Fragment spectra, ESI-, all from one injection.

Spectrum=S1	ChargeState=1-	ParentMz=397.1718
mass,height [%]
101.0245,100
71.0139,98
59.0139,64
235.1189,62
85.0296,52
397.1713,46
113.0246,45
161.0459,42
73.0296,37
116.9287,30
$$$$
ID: The ion is C16H29O11-. Confidence 1.00. Energy setting: 27.5.
Assigned peaks: m/z 59.0139 C2H3O2-; m/z 71.0139 C3H3O2-; m/z 73.0296 C3H5O2-; m/z 85.0296 C4H5O2-; m/z 101.0245 C4H5O3-; m/z 113.0246 C5H5O3-; m/z 161.0459 C6H9O5-; m/z 235.1189 C10H19O6-; m/z 397.1713 precursor

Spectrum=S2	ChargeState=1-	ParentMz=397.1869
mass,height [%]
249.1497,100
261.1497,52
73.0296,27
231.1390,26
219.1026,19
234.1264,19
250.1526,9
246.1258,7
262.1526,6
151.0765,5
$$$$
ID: Ion C20H29O8-, likely [M-H]- of C20H30O8; structure open. Confidence 0.98. Energy setting: 27.5.
Assigned peaks: m/z 73.0296 C3H5O2-; m/z 151.0765 C9H11O2-; m/z 219.1026 C13H15O3-; m/z 231.1390 C15H19O2-; m/z 234.1264 C14H18O3-•; m/z 249.1497 C15H21O3-; m/z 261.1497 C16H21O3-

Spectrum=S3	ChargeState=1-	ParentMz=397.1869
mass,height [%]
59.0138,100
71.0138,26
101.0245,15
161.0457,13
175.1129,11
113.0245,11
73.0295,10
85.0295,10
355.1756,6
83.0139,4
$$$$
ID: Ion C20H29O8-, likely [M-H]- of C20H30O8; structure open. Confidence 0.96. Energy setting: 27.5.
Assigned peaks: m/z 59.0138 C2H3O2-; m/z 71.0138 C3H3O2-; m/z 73.0295 C3H5O2-; m/z 85.0295 C4H5O2-; m/z 101.0245 C4H5O3-; m/z 113.0245 C5H5O3-; m/z 161.0457 C6H9O5-; m/z 175.1129 C12H15O-; m/z 355.1756 C18H27O7-

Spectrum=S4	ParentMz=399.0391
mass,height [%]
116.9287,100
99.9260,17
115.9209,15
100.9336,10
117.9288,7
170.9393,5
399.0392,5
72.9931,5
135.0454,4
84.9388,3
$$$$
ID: Not annotated. Energy setting: 27.5.

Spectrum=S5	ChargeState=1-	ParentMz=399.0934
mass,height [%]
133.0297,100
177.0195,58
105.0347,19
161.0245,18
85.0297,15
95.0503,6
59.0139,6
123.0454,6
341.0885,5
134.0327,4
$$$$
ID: The ion is C17H19O11-. Confidence 1.00. Energy setting: 27.5.
Assigned peaks: m/z 59.0139 C2H3O2-; m/z 85.0297 C4H5O2-; m/z 95.0503 C6H7O-; m/z 105.0347 C7H5O-; m/z 123.0454 C7H7O2-; m/z 133.0297 C8H5O2-; m/z 161.0245 C9H5O3-; m/z 177.0195 C9H5O4-; m/z 341.0885 C15H17O9-

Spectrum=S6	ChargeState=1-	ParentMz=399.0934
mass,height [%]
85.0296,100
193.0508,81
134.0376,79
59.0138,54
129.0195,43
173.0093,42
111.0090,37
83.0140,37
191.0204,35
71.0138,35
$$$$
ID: Ion C17H19O11-, likely [M-H]- of C17H20O11; structure open. Confidence 0.99. Energy setting: 27.5.
Chance of each structure for C17H20O11 [M-H]-: COc1cc(C=CC(=O)OC(C(=O)O)C(O)C(OC)C(O)C(=O)O)ccc1O: 10%; COC(=O)C(OC(=O)C=Cc1ccc(O)c(OC)c1)C(O)C(O)C(O)C(=O)O (in silico): 8%; something else: 82%
Assigned peaks: m/z 59.0138 C2H3O2-; m/z 71.0138 C3H3O2-; m/z 83.0140 C4H3O2-; m/z 85.0296 C4H5O2-; m/z 111.0090 C5H3O3-; m/z 129.0195 C5H5O4-; m/z 134.0376 C8H6O2-•; m/z 173.0093 C6H5O6-; m/z 191.0204 C6H7O7-; m/z 193.0508 C10H9O4-

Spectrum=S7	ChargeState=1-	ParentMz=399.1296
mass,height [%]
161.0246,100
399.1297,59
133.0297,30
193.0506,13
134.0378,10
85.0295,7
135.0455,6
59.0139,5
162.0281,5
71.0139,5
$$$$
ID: Ion C18H23O10-, likely [M-H]- of C18H24O10; structure open. Confidence 0.98. Energy setting: 27.5.
Assigned peaks: m/z 59.0139 C2H3O2-; m/z 71.0139 C3H3O2-; m/z 85.0295 C4H5O2-; m/z 133.0297 C8H5O2-; m/z 134.0378 C8H6O2-•; m/z 135.0455 C8H7O2-; m/z 161.0246 C9H5O3-; m/z 193.0506 C10H9O4-; m/z 399.1297 precursor

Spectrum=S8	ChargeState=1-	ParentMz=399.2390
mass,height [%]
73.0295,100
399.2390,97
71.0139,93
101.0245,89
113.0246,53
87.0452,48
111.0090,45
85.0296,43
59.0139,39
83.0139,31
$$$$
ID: Ion C21H35O7-, likely [M-H]- of C21H36O7; structure open. Confidence 0.93. Energy setting: 27.5.
Assigned peaks: m/z 59.0139 C2H3O2-; m/z 71.0139 C3H3O2-; m/z 73.0295 C3H5O2-; m/z 83.0139 C4H3O2-; m/z 85.0296 C4H5O2-; m/z 87.0452 C4H7O2-; m/z 101.0245 C4H5O3-; m/z 111.0090 C5H3O3-; m/z 113.0246 C5H5O3-; m/z 399.2390 precursor

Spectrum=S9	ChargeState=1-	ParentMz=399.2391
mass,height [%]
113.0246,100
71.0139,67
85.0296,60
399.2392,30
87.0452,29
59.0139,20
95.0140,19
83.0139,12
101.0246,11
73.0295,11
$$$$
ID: Ion C21H35O7-, likely [M-H]- of C21H36O7; structure open. Confidence 0.96. Energy setting: 27.5.
Assigned peaks: m/z 59.0139 C2H3O2-; m/z 71.0139 C3H3O2-; m/z 73.0295 C3H5O2-; m/z 83.0139 C4H3O2-; m/z 85.0296 C4H5O2-; m/z 87.0452 C4H7O2-; m/z 95.0140 C5H3O2-; m/z 101.0246 C4H5O3-; m/z 113.0246 C5H5O3-; m/z 399.2392 precursor

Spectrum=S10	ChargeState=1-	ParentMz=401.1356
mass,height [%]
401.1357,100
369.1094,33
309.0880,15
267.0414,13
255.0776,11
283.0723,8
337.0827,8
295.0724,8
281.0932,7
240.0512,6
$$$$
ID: Ion C20H21N2O7-, likely [M-H]- of C20H22N2O7; structure open. Confidence 0.87. Energy setting: 27.5.
Assigned peaks: m/z 240.0512 C10H10NO6-; m/z 255.0776 C14H11N2O3-; m/z 281.0932 C16H13N2O3-; m/z 283.0723 C15H11N2O4-; m/z 295.0724 C16H11N2O4-; m/z 309.0880 C17H13N2O4-; m/z 337.0827 C18H13N2O5-; m/z 369.1094 C19H17N2O6-; m/z 401.1357 precursor

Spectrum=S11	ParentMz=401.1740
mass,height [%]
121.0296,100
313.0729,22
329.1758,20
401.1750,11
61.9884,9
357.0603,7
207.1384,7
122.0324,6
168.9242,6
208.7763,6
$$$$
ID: Unknown. Energy setting: 27.5.

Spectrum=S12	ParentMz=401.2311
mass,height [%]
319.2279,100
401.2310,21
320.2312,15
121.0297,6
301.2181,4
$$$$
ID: Unknown. Energy setting: 27.5.

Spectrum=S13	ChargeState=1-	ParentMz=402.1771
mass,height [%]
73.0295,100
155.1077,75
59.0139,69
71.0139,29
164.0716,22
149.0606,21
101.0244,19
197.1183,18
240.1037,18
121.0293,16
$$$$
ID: Precursor ion composition C18H28NO9-; no structure assigned. Energy setting: 27.5.
Assigned peaks: m/z 59.0139 C2H3O2-; m/z 71.0139 C3H3O2-; m/z 73.0295 C3H5O2-; m/z 101.0244 C4H5O3-; m/z 121.0293 C7H5O2-; m/z 149.0606 C9H9O2-; m/z 155.1077 C9H15O2-; m/z 164.0716 C9H10NO2-; m/z 197.1183 C11H17O3-; m/z 240.1037 C15H14NO2-

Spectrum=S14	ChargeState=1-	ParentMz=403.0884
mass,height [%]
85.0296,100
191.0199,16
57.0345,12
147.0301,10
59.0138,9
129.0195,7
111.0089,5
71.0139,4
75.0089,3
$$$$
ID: Ion C16H19O12-, likely [M-H]- of C16H20O12; structure open. Confidence 0.98. Energy setting: 27.5.
Chance of each structure for C16H20O12 [M-H]-: COc1cc(C(O)CC(=O)OC(C(=O)O)C(O)C(O)C(O)C(=O)O)ccc1O (in silico): 11%; COc1cc(CCC(=O)OC(C(=O)O)C(O)C(O)C(O)C(=O)O)c(O)cc1O (in silico): 3%; something else: 86%
Assigned peaks: m/z 57.0345 C3H5O-; m/z 59.0138 C2H3O2-; m/z 85.0296 C4H5O2-; m/z 111.0089 C5H3O3-; m/z 129.0195 C5H5O4-; m/z 147.0301 C5H7O5-; m/z 191.0199 C6H7O7-

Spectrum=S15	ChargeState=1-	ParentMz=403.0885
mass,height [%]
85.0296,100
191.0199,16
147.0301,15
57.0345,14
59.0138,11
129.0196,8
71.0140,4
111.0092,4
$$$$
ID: Ion C16H19O12-, likely [M-H]- of C16H20O12; structure open. Confidence 0.97. Energy setting: 27.5.
Chance of each structure for C16H20O12 [M-H]-: COc1cc(C(O)CC(=O)OC(C(=O)O)C(O)C(O)C(O)C(=O)O)ccc1O (in silico): 11%; COc1cc(CCC(=O)OC(C(=O)O)C(O)C(O)C(O)C(=O)O)c(O)cc1O (in silico): 3%; something else: 86%
Assigned peaks: m/z 57.0345 C3H5O-; m/z 59.0138 C2H3O2-; m/z 71.0140 C3H3O2-; m/z 85.0296 C4H5O2-; m/z 129.0196 C5H5O4-; m/z 147.0301 C5H7O5-; m/z 191.0199 C6H7O7-

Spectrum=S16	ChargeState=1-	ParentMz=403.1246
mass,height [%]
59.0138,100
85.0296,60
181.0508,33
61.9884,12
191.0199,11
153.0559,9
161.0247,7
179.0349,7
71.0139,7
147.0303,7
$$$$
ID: The ion is C17H23O11-. Confidence 0.99. Energy setting: 27.5.
Assigned peaks: m/z 59.0138 C2H3O2-; m/z 71.0139 C3H3O2-; m/z 85.0296 C4H5O2-; m/z 147.0303 C5H7O5-; m/z 153.0559 C8H9O3-; m/z 161.0247 C9H5O3-; m/z 179.0349 C9H7O4-; m/z 181.0508 C9H9O4-; m/z 191.0199 C6H7O7-

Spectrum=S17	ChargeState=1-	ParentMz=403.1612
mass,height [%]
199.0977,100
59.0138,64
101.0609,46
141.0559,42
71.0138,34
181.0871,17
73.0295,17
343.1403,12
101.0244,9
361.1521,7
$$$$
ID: The ion is C18H27O10-. Confidence 1.00. Energy setting: 27.5.
Assigned peaks: m/z 59.0138 C2H3O2-; m/z 71.0138 C3H3O2-; m/z 73.0295 C3H5O2-; m/z 101.0244 C4H5O3-; m/z 101.0609 C5H9O2-; m/z 141.0559 C7H9O3-; m/z 181.0871 C10H13O3-; m/z 199.0977 C10H15O4-; m/z 343.1403 C16H23O8-; m/z 361.1521 C16H25O9-

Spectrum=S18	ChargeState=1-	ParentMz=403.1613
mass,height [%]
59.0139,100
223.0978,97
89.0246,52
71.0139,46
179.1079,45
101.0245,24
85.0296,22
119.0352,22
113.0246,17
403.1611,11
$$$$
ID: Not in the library, but it fragments like Hydroxytyrosol 1-O-glucoside (OCC1OC(OCCc2ccc(O)c(O)c2)C(O)C(O)C1O) offset by +88.0524 = +C4H8O2. Formula C18H28O10, [M-H]-. The scaffold is a hypothesis. Energy setting: 27.5.
Assigned peaks: m/z 59.0139 C2H3O2-; m/z 71.0139 C3H3O2-; m/z 85.0296 C4H5O2-; m/z 89.0246 C3H5O3-; m/z 101.0245 C4H5O3-; m/z 113.0246 C5H5O3-; m/z 119.0352 C4H7O4-; m/z 223.0978 C12H15O4-; m/z 403.1611 precursor

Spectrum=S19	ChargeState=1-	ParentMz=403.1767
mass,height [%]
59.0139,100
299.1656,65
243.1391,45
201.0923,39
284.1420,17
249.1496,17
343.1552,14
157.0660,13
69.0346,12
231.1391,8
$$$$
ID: The ion is C22H27O7-. Confidence 0.99. Energy setting: 27.5.
Assigned peaks: m/z 59.0139 C2H3O2-; m/z 69.0346 C4H5O-; m/z 157.0660 C11H9O-; m/z 201.0923 C13H13O2-; m/z 231.1391 C15H19O2-; m/z 243.1391 C16H19O2-; m/z 249.1496 C15H21O3-; m/z 284.1420 C18H20O3-•; m/z 299.1656 C19H23O3-; m/z 343.1552 C20H23O5-

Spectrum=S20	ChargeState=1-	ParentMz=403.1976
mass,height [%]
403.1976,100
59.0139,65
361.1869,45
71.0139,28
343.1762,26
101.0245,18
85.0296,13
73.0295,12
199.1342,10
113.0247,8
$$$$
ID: The ion is C19H31O9-. Confidence 1.00. Energy setting: 27.5.
Assigned peaks: m/z 59.0139 C2H3O2-; m/z 71.0139 C3H3O2-; m/z 73.0295 C3H5O2-; m/z 85.0296 C4H5O2-; m/z 101.0245 C4H5O3-; m/z 113.0247 C5H5O3-; m/z 199.1342 C11H19O3-; m/z 343.1762 C17H27O7-; m/z 361.1869 C17H29O8-; m/z 403.1976 precursor

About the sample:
Organism listed for the study: Leonurus japonicus
Mass spectrometer: Q Exactive
Study: Reference metabolome of Leonurus japonicus, several tissues, redundant spectra removed
